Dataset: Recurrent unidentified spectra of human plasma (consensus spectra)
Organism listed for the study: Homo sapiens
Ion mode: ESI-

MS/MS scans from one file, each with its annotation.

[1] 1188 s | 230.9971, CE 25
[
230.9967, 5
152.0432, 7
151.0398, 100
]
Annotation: C8H7O6S-; most likely C8H8O6S as [M-H]-. No structure assigned. Confidence 0.97.
Peaks:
  151.0398 = C8H7O3- loss of SO3
  230.9967 = C8H7O6S- (precursor)
Ranked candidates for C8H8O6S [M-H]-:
  methyl-4-hydroxybenzoate O-sulfate, COC(=O)c1ccc(OS(=O)(=O)O)cc1 (0.49)
  Vanillin-4-sulfate, COc1cc(C=O)ccc1OS(=O)(=O)O (0.04)
  COC(=O)c1cccc(OS(=O)(=O)O)c1 (in silico) (0.03)
  something else (0.44)

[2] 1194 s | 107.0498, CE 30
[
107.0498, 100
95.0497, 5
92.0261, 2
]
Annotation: The ion is C7H7O-. Confidence 1.00.
Peaks:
  92.0261 = C6H4O-•
  107.0498 = C7H7O- (precursor)

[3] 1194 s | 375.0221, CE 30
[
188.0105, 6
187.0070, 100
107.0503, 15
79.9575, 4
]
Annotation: The ion is C14H15O8S2-. Likely class: Organic sulfuric acids and derivatives. Confidence 0.99.
Peaks:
  107.0503 = C7H7O-
  187.0070 = C7H7O4S-

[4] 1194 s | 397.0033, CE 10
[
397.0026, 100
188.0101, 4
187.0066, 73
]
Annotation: The ion is C14H14NaO8S2-. Another ion of the same compound would help confirm this. Confidence 0.95.
Peaks:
  187.0066 = C7H7O4S-
  397.0026 = C14H14NaO8S2- (precursor)

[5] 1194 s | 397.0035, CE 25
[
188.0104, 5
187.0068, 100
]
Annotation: The ion is C14H14NaO8S2-. Another ion of the same compound would help confirm this. Confidence 0.95.
Peaks:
  187.0068 = C7H7O4S-

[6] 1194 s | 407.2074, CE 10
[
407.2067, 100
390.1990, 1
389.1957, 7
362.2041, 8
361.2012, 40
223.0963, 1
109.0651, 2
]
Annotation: The ion is C22H31O7-. Confidence 1.00.
Peaks:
  109.0651 = C7H9O-
  361.2012 = C21H29O5- loss of CH2O2
  389.1957 = C22H29O6- loss of H2O
  407.2067 = C22H31O7- (precursor)

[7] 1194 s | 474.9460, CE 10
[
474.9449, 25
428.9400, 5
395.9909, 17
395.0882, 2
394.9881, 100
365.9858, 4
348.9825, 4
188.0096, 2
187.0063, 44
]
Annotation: C16H11O11S3-; most likely C16H12O11S3 as [M-H]-. No structure assigned. Confidence 0.90.
Peaks:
  394.9881 = C16H11O8S2- loss of SO3
  428.9400 = C15H9O9S3- loss of CH2O2
  474.9449 = C16H11O11S3- (precursor)

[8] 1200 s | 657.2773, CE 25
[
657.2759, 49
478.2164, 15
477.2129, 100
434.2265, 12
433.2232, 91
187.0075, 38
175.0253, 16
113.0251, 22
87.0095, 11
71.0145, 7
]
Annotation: C31H45O15-; most likely C31H46O15 as [M-H]-. No structure assigned. Confidence 0.91.
Peaks:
  71.0145 = C3H3O2-
  87.0095 = C3H3O3-
  113.0251 = C5H5O3-
  175.0253 = C6H7O6-
  433.2232 = C24H33O7-
  477.2129 = C25H33O9-
  657.2759 = C31H45O15- (precursor)

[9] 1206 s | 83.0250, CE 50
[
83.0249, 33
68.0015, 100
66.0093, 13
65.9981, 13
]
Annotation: C3H3N2O-; most likely C3H4N2O as [M-H]-. No structure assigned. Confidence 0.98.
Peaks:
  65.9981 = C3NO- loss of NH3
  68.0015 = C2N2O-•
  83.0249 = C3H3N2O- (precursor)
Ranked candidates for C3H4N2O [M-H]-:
  1,3-Dihydroimidazol-2-one, O=c1[nH]cc[nH]1 (0.06)
  methyl cyanomethanimidate, COC(=N)C#N (0.04)
  something else (0.90)

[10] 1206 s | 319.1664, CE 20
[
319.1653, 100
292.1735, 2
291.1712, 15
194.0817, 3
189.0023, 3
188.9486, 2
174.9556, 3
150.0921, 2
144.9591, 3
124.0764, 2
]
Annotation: The ion is C17H23N2O4-. Confidence 0.99.
Peaks:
  124.0764 = C7H10NO-
  150.0921 = C9H12NO-
  194.0817 = C10H12NO3-
  291.1712 = C16H23N2O3- loss of CO
  319.1653 = C17H23N2O4- (precursor)

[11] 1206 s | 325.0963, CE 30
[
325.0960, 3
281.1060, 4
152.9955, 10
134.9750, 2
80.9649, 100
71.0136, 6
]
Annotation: C12H21O8S-; most likely C12H22O8S as [M-H]-. No structure assigned. Confidence 0.99.
Peaks:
  71.0136 = C3H3O2-
  80.9649 = HO3S-
  325.0960 = C12H21O8S- (precursor)

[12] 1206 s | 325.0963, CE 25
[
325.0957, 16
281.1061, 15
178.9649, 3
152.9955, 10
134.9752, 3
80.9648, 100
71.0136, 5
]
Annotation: The ion is C12H21O8S-. Likely class: Fatty Acyls. Confidence 1.00.
Peaks:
  71.0136 = C3H3O2-
  80.9648 = HO3S-
  281.1061 = C11H21O6S- loss of CO2
  325.0957 = C12H21O8S- (precursor)

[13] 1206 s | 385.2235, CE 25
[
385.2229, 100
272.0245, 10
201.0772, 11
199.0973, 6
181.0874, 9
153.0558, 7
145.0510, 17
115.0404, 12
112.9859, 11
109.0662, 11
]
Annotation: C20H33O7-; most likely C20H34O7 as [M-H]-. No structure assigned. Confidence 0.97.
Peaks:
  109.0662 = C7H9O-
  115.0404 = C5H7O3-
  145.0510 = C6H9O4-
  153.0558 = C8H9O3-
  181.0874 = C10H13O3-
  199.0973 = C10H15O4-
  201.0772 = C9H13O5-
  385.2229 = C20H33O7- (precursor)

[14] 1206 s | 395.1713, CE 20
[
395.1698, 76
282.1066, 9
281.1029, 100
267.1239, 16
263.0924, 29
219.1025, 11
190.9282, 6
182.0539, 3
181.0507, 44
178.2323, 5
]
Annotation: C20H27O8-; most likely C20H28O8 as [M-H]-. No structure assigned. Confidence 0.95.
Peaks:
  181.0507 = C9H9O4-
  219.1025 = C13H15O3-
  263.0924 = C14H15O5-
  267.1239 = C14H19O5-
  281.1029 = C14H17O6-
  395.1698 = C20H27O8- (precursor)

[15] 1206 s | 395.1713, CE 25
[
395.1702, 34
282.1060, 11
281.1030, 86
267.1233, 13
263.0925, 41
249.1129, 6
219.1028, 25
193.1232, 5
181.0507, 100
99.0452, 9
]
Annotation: C20H27O8-; most likely C20H28O8 as [M-H]-. No structure assigned. Confidence 0.95.
Peaks:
  99.0452 = C5H7O2-
  181.0507 = C9H9O4-
  193.1232 = C12H17O2-
  219.1028 = C13H15O3-
  249.1129 = C14H17O4-
  263.0925 = C14H15O5-
  267.1233 = C14H19O5-
  281.1030 = C14H17O6-
  395.1702 = C20H27O8- (precursor)

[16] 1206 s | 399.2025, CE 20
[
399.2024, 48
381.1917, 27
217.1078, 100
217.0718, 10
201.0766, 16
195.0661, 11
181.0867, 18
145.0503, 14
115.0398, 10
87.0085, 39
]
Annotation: C20H31O8-; most likely C20H32O8 as [M-H]-. No structure assigned. Confidence 0.98.
Peaks:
  87.0085 = C3H3O3-
  115.0398 = C5H7O3-
  145.0503 = C6H9O4-
  181.0867 = C10H13O3-
  195.0661 = C10H11O4-
  201.0766 = C9H13O5-
  217.0718 = C9H13O6-
  217.1078 = C10H17O5-
  381.1917 = C20H29O7- loss of H2O
  399.2024 = C20H31O8- (precursor)
Ranked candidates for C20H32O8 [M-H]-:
  CCCCCC(O)C=CC1OOC(C=CC(O)CCCC(=O)O)C2CC1OO2 (0.24)
  CCCCCC(O)C=CC1OC(O)(C(=O)C=CC(O)CCCC(=O)O)CC1O (0.04)
  O=C(O)CCCCCCC1C(=O)CC(O)C1C=CC(O)CCCC(O)C(=O)O (in silico) (0.03)
  something else (0.69)

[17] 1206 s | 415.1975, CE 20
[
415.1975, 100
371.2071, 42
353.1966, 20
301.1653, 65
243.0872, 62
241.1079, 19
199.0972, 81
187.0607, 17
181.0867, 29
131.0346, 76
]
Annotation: C20H31O9-; most likely C20H32O9 as [M-H]-. No structure assigned. Confidence 0.95.
Peaks:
  131.0346 = C5H7O4-
  181.0867 = C10H13O3-
  187.0607 = C8H11O5-
  199.0972 = C10H15O4-
  241.1079 = C12H17O5-
  243.0872 = C11H15O6-
  301.1653 = C15H25O6-
  353.1966 = C19H29O6- loss of CH2O3
  371.2071 = C19H31O7- loss of CO2
  415.1975 = C20H31O9- (precursor)

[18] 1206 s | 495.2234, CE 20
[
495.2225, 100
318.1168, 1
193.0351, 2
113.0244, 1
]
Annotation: The ion is C25H35O10-. Confidence 0.96.
Peaks:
  113.0244 = C5H5O3-
  193.0351 = C6H9O7-
  495.2225 = C25H35O10- (precursor)

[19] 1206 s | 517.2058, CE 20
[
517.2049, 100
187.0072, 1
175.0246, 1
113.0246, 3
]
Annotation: The ion is C25H34NaO10-. Another ion of the same compound would help confirm this. Confidence 0.90.
Peaks:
  113.0246 = C5H5O3-
  175.0246 = C6H7O6-
  517.2049 = C25H34NaO10- (precursor)

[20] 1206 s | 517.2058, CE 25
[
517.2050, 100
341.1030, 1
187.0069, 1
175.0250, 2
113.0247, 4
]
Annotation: The ion is C25H34NaO10-. Another ion of the same compound would help confirm this. Confidence 0.91.
Peaks:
  113.0247 = C5H5O3-
  175.0250 = C6H7O6-
  517.2050 = C25H34NaO10- (precursor)
